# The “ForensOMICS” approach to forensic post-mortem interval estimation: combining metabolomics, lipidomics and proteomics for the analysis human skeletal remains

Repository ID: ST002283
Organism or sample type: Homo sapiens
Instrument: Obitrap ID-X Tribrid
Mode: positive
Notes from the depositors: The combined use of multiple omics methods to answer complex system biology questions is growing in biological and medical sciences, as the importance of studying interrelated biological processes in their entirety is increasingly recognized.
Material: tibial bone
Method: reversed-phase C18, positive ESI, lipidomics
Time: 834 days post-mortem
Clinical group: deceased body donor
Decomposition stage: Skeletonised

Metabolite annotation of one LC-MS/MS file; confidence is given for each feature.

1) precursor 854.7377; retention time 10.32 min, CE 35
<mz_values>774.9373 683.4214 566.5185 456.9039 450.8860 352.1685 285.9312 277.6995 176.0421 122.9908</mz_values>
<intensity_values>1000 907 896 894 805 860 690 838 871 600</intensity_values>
No annotation.

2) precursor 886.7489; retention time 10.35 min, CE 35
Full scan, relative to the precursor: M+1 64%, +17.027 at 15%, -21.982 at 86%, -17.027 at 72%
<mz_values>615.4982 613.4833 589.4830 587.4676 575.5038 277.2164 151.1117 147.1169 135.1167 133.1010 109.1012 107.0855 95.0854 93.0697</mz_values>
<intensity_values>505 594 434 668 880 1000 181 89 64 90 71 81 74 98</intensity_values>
<assignment>"C39H67O5+" "C39H65O5+" "C37H65O5+" "C37H63O5+" "C37H67O4+" "C18H29O2+" "C10H15O+" "C11H15+" "C10H15+" "" "C8H13+" "C8H11+" "C7H11+" "C7H9+"</assignment>
The ion is C55H100NO7+. Class: Glycerolipids.

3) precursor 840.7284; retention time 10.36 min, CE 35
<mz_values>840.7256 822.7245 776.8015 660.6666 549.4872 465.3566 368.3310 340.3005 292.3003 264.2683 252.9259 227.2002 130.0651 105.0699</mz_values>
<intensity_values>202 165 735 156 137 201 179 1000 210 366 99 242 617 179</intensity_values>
<assignment>"C50H98NO8+ precursor" "" "" "C44H86NO2+" "C35H65O4+" "" "C26H42N+" "C24H38N+" "C20H38N+" "C18H34N+" "" "C14H27O2+" "C9H8N+" "C8H9+"</assignment>
Ion C50H98NO8+, likely [M+H]+ of C50H97NO8; structure open. Class: Sphingolipids.

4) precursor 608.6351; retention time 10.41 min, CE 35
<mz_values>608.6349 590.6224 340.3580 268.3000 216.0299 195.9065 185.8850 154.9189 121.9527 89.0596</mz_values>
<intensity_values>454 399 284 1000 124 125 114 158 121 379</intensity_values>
<assignment>"C40H82NO2+ precursor" "C40H80NO+ (H2O lost)" "C22H46NO+" "C18H38N+" "" "" "" "" "" ""</assignment>
Ion C40H82NO2+, likely [M+H]+ of C40H81NO2; structure open.
Ranked candidates for C40H81NO2 [M+H]+: N-[(2S,3R)-3-hydroxyoctadecan-2-yl]docosanamide, CCCCCCCCCCCCCCCCCCCCCC(=O)NC(C)C(O)CCCCCCCCCCCCCCC 16%; none of these 84%

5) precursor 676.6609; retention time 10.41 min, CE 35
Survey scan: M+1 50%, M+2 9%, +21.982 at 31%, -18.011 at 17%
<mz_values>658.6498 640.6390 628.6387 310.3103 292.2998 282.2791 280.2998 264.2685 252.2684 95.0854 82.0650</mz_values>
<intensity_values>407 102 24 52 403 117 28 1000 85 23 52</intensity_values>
<assignment>"C44H84NO2+ (H2O lost)" "C44H82NO+ (2 H2O lost)" "" "C20H40NO+" "C20H38N+" "C18H36NO+" "" "C18H34N+" "C17H34N+" "" "C5H8N+"</assignment>
ceramide; Cer 44:2;O2; C44H85NO3; [M+H]+.

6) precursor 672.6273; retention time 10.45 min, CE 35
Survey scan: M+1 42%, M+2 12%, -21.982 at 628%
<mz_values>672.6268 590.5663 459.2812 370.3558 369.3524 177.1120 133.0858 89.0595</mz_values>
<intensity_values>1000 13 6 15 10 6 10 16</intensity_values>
<assignment>"C42H83NNaO3+ precursor" "" "" "" "C27H45+" "" "" ""</assignment>
Lipid Cer 42:1;O2 (C42H83NO3, [M+Na]+); chains and positions are not fixed. This ion alone may not settle the call.

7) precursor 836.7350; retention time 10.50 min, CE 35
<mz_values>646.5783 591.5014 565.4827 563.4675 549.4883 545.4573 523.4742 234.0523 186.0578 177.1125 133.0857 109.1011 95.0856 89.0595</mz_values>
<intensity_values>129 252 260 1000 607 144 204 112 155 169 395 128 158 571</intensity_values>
<assignment>"C41H76NO4+" "" "C35H65O5+" "C35H63O5+" "C35H65O4+" "" "" "" "" "" "" "C8H13+" "C7H11+" ""</assignment>
Best ion formula, uncertain: C51H98NO7+.

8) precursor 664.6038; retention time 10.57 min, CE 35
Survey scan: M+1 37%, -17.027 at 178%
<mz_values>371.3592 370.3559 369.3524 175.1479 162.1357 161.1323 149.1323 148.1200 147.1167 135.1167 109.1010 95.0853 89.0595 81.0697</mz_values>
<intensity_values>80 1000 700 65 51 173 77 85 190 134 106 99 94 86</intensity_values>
<assignment>"" "" "C27H45+" "C13H19+" "" "C12H17+" "C11H17+" "" "C11H15+" "C10H15+" "C8H13+" "C7H11+" "" "C6H9+"</assignment>
[M+NH4]+ of CE 18:3, C45H74O2 (rule-based lipid annotation).

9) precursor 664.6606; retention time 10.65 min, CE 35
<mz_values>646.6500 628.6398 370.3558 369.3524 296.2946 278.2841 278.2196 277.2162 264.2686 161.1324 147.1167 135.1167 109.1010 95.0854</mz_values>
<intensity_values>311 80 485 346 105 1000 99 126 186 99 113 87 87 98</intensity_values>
<assignment>"C43H84NO2+ (H2O lost)" "C43H82NO+ (2 H2O lost)" "" "" "C19H38NO+" "C19H36N+" "" "C18H29O2+" "C18H34N+" "C12H17+" "C11H15+" "C10H15+" "C8H13+" "C7H11+"</assignment>
Ion C43H86NO3+, likely [M+H]+ of C43H85NO3; structure open.

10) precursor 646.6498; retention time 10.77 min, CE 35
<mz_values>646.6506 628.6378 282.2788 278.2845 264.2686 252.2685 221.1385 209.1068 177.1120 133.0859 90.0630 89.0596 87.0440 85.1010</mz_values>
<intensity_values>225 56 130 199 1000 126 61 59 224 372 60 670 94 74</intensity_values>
<assignment>"C43H84NO2+ precursor" "C43H82NO+ (H2O lost)" "C18H36NO+" "C19H36N+" "C18H34N+" "C17H34N+" "" "" "" "" "" "" "C4H7O2+" "C6H13+"</assignment>
Ion C43H84NO2+, likely [M+H-H2O]+ of C43H85NO3; structure open. Class: Sphingolipids.

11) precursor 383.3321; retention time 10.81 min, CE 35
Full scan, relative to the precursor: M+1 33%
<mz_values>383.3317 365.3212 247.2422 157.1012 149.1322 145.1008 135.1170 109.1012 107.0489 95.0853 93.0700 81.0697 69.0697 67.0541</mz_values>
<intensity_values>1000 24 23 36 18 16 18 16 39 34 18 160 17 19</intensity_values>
<assignment>"C27H43O+ precursor" "C27H41+ (H2O lost)" "C18H31+" "C12H13+" "C11H17+" "C11H13+" "C10H15+" "C8H13+" "C7H7O+" "C7H11+" "C7H9+" "C6H9+" "C5H9+" "C5H7+"</assignment>
The ion is C27H43O+. Class: Steroids and steroid derivatives.

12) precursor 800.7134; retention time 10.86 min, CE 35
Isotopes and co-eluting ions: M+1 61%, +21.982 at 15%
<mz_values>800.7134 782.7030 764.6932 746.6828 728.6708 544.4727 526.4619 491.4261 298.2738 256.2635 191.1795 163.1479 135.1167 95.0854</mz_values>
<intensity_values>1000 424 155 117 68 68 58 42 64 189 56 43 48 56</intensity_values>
<assignment>"C51H94NO5+ precursor" "C51H92NO4+ (H2O lost)" "C51H90NO3+ (2 H2O lost)" "C51H88NO2+ (3 H2O lost)" "C51H86NO+ (H8O4 lost)" "C35H62NO3+" "C35H60NO2+" "" "C18H36NO2+" "C16H34NO+" "C14H23+" "C12H19+" "C10H15+" "C7H11+"</assignment>
Ion C51H94NO5+, likely [M+H]+ of C51H93NO5; structure open.

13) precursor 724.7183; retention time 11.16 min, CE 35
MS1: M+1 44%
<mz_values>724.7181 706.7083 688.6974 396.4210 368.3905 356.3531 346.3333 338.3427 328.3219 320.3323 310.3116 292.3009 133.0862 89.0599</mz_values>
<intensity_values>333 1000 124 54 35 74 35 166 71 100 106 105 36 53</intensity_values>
<assignment>"C46H94NO4+ precursor" "C46H92NO3+ (H2O lost)" "C46H90NO2+ (2 H2O lost)" "C26H54NO+" "" "C22H46NO2+" "" "C22H44NO+" "C20H42NO2+" "" "" "" "" ""</assignment>
Ion C46H94NO4+, likely [M+H]+ of C46H93NO4; structure open. Class: Sphingolipids.

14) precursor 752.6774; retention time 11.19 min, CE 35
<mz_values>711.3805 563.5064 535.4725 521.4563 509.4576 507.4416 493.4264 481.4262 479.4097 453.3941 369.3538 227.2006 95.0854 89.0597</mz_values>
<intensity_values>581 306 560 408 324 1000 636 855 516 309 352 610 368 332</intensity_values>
<assignment>"" "" "C34H63O4+" "C33H61O4+" "C32H61O4+" "C32H59O4+" "C31H57O4+" "C30H57O4+" "C30H55O4+" "C28H53O4+" "" "C14H27O2+" "C7H11+" ""</assignment>
triacylglycerol; TG 43:1; C46H86O6; [M+NH4]+. Sum composition; the individual chains are not resolved.

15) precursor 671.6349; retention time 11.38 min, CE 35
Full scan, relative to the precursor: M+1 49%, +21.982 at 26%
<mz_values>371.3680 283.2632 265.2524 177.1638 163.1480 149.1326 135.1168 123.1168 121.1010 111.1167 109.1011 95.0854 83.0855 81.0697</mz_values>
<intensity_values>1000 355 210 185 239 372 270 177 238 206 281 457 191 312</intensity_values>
<assignment>"C27H47+" "C18H35O2+" "C18H33O+" "C13H21+" "C12H19+" "C11H17+" "C10H15+" "C9H15+" "C9H13+" "C8H15+" "C8H13+" "C7H11+" "C6H11+" "C6H9+"</assignment>
Best ion formula, uncertain: C45H83O3+.
Ranked candidates for C45H82O3 [M+H]+: CCCCCCC(O)CCCCCCCCCCC(=O)OC1CCC2(C)C(CCC3C2CCC2(C)C(C(C)CCCC(C)C)CCC32)C1 19%; CCCCCCC(O)CCCCCCCCCCC(=O)OCC(C)CCCC(C)C1CCC2C3CCC4CCCCC4(C)C3CCC12C (in silico) 4%; none of these 77%

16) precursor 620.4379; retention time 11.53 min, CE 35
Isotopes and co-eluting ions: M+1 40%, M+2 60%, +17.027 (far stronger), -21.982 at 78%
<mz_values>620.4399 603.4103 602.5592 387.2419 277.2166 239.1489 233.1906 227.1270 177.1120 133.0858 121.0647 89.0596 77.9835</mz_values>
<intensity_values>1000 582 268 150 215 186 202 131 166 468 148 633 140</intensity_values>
<assignment>"C32H62NO10+ precursor" "C32H59O10+ (NH3 lost)" "" "" "C18H29O2+" "C10H23O6+" "C16H25O+" "C12H19O4+" "C8H17O4+" "" "C8H9O+" "C4H9O2+" ""</assignment>
Ion C32H62NO10+, likely [M+NH4]+ of C32H58O10; structure open.
Ranked candidates for C32H58O10 [M+NH4]+: Igepal CA, CC(C)(C)CC(C)(C)c1ccc(OCCOCCOCCOCCOCCOCCOCCOCCOCCO)cc1 29%; CCCCCCCCc1ccc(OCCOCCOCCOCCOCCOCCOCCOCCOCCO)cc1 17%; CCCCCCCCc1ccccc1OCCOCCOCCOCCOCCOCCOCCOCCOCCO 3%; none of these 51%

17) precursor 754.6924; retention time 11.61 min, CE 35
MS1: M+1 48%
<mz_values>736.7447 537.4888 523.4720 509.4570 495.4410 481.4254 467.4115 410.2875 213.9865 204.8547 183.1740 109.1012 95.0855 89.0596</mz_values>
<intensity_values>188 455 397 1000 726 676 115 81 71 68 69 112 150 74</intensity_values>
<assignment>"" "C34H65O4+" "C33H63O4+" "C32H61O4+" "C31H59O4+" "C30H57O4+" "" "" "" "" "C12H23O+" "C8H13+" "C7H11+" ""</assignment>
triacylglycerol; TG 43:0; C46H88O6; [M+NH4]+.

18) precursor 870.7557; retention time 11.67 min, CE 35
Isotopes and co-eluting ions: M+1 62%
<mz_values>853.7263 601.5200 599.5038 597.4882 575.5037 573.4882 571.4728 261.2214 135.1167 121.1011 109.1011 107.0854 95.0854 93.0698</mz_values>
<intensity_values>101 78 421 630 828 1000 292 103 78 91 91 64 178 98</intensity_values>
<assignment>"C55H97O6+ (NH3 lost)" "C39H69O4+" "C39H67O4+" "C39H65O4+" "C37H67O4+" "C37H65O4+" "C37H63O4+" "C18H29O+" "C10H15+" "C9H13+" "C8H13+" "C8H11+" "C7H11+" "C7H9+"</assignment>
[M+NH4]+ of TG 52:5, C55H96O6 (rule-based lipid annotation).

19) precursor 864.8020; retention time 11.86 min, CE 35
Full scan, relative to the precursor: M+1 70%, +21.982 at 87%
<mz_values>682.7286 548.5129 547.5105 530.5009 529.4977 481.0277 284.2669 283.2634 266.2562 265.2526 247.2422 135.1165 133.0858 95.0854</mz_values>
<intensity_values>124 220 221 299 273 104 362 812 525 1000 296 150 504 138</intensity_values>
<assignment>"" "" "" "" "" "" "" "C18H35O2+" "" "C18H33O+" "C18H31+" "C10H15+" "" "C7H11+"</assignment>
Ion C54H106NO6+, likely [M+NH4]+ of C54H102O6; structure open.
Ranked candidates for C54H102O6 [M+NH4]+: CCCCCCCCC=CCCCCCCCC(=O)OC(CCCCCCCCC)CCCCCCCC(=O)OC(CCCCCCCCC)CCCCCCCC(=O)O 29%; none of these 71%

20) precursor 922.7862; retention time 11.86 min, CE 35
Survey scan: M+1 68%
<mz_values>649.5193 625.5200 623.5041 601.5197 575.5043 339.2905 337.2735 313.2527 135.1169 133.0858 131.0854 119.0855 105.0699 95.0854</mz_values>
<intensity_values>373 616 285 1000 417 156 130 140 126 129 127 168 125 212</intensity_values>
<assignment>"C43H69O4+" "C41H69O4+" "C41H67O4+" "C39H69O4+" "C37H67O4+" "" "C21H37O3+" "C22H33O+" "C10H15+" "" "C10H11+" "C9H11+" "C8H9+" "C7H11+"</assignment>
Level 3: TG 56:7 | C59H100O6 | [M+NH4]+.

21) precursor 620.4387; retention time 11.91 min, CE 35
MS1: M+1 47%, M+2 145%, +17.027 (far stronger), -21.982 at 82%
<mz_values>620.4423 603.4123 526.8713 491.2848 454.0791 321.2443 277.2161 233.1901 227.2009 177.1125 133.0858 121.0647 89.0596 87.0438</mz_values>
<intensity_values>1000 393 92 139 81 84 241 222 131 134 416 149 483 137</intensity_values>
<assignment>"C32H62NO10+ precursor" "" "" "C24H43O10+" "" "C23H31N+•" "C18H29O2+" "C16H25O+" "C14H27O2+" "C8H17O4+" "" "C8H9O+" "C4H9O2+" "C4H7O2+"</assignment>
Ion C32H62NO10+, likely [M+NH4]+ of C32H58O10; structure open.
Ranked candidates for C32H58O10 [M+NH4]+: Igepal CA, CC(C)(C)CC(C)(C)c1ccc(OCCOCCOCCOCCOCCOCCOCCOCCOCCO)cc1 30%; CCCCCCCCc1ccc(OCCOCCOCCOCCOCCOCCOCCOCCOCCO)cc1 17%; CCCCCCCCc1ccccc1OCCOCCOCCOCCOCCOCCOCCOCCOCCO 3%; none of these 50%

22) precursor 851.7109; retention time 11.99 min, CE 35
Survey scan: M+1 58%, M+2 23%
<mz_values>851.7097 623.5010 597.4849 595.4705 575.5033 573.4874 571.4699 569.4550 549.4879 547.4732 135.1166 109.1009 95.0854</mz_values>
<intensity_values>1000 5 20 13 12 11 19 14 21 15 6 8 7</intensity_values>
<assignment>"C53H96NaO6+ precursor" "C39H68NaO4+" "C37H66NaO4+" "C37H64NaO4+" "C37H67O4+" "C37H65O4+" "" "" "C35H65O4+" "C35H63O4+" "C10H15+" "C8H13+" "C7H11+"</assignment>
Ion C53H96NaO6+, likely [M+Na]+ of C53H96O6; structure open. Class: Glycerolipids.

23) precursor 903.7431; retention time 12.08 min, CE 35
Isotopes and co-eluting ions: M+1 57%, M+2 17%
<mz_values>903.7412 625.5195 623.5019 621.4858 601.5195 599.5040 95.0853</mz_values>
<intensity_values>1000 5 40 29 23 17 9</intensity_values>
<assignment>"C57H100NaO6+ precursor" "C41H69O4+" "" "" "C39H69O4+" "C39H67O4+" "C7H11+"</assignment>
Ion C57H100NaO6+, likely [M+Na]+ of C57H100O6; structure open. Class: Glycerolipids.

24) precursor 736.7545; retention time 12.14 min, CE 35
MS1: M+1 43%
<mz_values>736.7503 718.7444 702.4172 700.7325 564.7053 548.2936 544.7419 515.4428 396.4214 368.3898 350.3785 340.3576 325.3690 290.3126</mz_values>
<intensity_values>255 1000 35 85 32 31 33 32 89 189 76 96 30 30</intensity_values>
<assignment>"C48H98NO3+ precursor" "C48H96NO2+ (H2O lost)" "" "C48H94NO+ (2 H2O lost)" "" "" "" "" "" "C24H50NO+" "C24H48N+" "C22H46NO+" "" ""</assignment>
Ion C48H98NO3+, likely [M+H]+ of C48H97NO3; structure open. Class: Sphingolipids.

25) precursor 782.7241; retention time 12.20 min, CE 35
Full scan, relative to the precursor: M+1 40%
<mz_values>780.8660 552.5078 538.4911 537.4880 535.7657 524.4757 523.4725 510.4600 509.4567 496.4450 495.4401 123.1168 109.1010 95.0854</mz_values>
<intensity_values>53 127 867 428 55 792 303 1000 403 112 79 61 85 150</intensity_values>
<assignment>"" "" "" "C34H65O4+" "" "" "C33H63O4+" "" "C32H61O4+" "" "C31H59O4+" "C9H15+" "C8H13+" "C7H11+"</assignment>
Level 3: TG 45:0 | C48H92O6 | [M+NH4]+.

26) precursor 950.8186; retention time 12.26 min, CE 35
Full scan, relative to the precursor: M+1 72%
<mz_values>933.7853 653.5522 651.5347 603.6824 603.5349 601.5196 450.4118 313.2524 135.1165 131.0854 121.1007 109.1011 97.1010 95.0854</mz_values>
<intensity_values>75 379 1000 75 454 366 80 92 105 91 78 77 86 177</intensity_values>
<assignment>"" "C43H73O4+" "C43H71O4+" "" "C39H71O4+" "C39H69O4+" "" "C22H33O+" "C10H15+" "C10H11+" "C9H13+" "C8H13+" "C7H13+" "C7H11+"</assignment>
Level 3: TG 58:7 | C61H104O6 | [M+NH4]+.

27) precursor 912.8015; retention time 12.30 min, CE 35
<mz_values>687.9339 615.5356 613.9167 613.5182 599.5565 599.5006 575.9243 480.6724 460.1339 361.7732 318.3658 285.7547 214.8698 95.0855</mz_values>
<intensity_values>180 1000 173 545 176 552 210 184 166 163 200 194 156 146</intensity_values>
<assignment>"" "C40H71O4+" "" "C40H69O4+" "" "" "" "" "" "" "" "" "" "C7H11+"</assignment>
Level 3: TG 55:5 | C58H102O6 | [M+NH4]+.

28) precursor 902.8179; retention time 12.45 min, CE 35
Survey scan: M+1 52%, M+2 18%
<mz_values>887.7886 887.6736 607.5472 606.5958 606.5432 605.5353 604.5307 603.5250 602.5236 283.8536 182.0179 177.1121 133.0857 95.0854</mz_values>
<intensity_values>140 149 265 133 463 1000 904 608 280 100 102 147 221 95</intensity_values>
<assignment>"" "" "" "" "C38H72NO4+" "C38H71NO4+•" "C38H70NO4+" "" "" "" "" "" "" "C7H11+"</assignment>
The ion is C57H108NO6+. Class: Glycerolipids.

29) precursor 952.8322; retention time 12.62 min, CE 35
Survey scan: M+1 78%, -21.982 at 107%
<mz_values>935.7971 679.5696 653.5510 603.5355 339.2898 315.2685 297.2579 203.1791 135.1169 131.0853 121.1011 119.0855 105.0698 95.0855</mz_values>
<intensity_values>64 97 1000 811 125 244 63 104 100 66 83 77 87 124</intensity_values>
<assignment>"" "" "C43H73O4+" "C39H71O4+" "C21H39O3+" "C22H35O+" "C22H33+" "C15H23+" "C10H15+" "C10H11+" "C9H13+" "C9H11+" "C8H9+" "C7H11+"</assignment>
Ion C61H110NO6+, likely [M+NH4]+ of C61H106O6; structure open. Class: Glycerolipids.

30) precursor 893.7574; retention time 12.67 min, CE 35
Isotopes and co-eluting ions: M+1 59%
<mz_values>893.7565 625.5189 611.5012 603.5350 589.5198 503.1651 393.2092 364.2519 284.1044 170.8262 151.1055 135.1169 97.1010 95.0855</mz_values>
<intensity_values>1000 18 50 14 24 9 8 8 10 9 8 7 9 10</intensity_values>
<assignment>"C56H102NaO6+ precursor" "C41H69O4+" "" "C39H71O4+" "C38H69O4+" "" "" "" "" "" "" "C10H15+" "C7H13+" "C7H11+"</assignment>
Ion C56H102NaO6+, likely [M+Na]+ of C56H102O6; structure open. Class: Glycerolipids.
